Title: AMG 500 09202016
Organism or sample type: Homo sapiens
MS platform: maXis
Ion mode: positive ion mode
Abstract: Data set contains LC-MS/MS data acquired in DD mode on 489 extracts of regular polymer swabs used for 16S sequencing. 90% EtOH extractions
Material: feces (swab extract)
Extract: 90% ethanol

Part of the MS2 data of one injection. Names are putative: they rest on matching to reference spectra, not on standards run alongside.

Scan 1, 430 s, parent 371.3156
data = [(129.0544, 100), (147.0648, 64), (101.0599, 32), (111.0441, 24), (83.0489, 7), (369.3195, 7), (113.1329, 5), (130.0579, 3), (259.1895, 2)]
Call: Formula C22H42O4, ion [M+H]+. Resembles Di(2-ethylhexyl) adipate (CCCCC(CC)COC(=O)CCCCC(=O)OCC(CC)CCCC) but not peak for peak; possibly an isomer.
Annotated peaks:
  101.0599 = C5H9O2+
  111.0441 = C6H7O2+
  129.0544 = C6H9O3+
  147.0648 = C6H11O4+
  259.1895 = C14H27O4+ (C8H16 lost)

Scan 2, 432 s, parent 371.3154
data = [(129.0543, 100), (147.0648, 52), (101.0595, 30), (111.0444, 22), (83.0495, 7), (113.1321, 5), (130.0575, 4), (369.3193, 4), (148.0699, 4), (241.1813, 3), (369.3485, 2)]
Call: Level 3: C22H42O4 | [M+H]+ | Di(2-ethylhexyl) adipate or isomer | CCCCC(CC)COC(=O)CCCCC(=O)OCC(CC)CCCC.
Annotated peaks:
  101.0595 = C5H9O2+
  111.0444 = C6H7O2+
  129.0543 = C6H9O3+
  147.0648 = C6H11O4+

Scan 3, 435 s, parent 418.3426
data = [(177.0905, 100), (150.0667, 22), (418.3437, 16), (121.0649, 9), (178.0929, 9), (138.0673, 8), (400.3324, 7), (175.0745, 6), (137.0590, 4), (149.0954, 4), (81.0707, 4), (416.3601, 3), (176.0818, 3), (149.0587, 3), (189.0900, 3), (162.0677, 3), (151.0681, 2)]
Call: Formula C25H43N3O2 ([M+H]+), rings plus double bonds: 6. No structure assigned.
Annotated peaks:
  121.0649 = C8H9O+
  137.0590 = C8H9O2+
  149.0954 = C10H13O+
  150.0667 = C7H8N3O+
  175.0745 = C11H11O2+
  177.0905 = C11H13O2+
  400.3324 = C25H42N3O+ (H2O lost)
  418.3437 = precursor
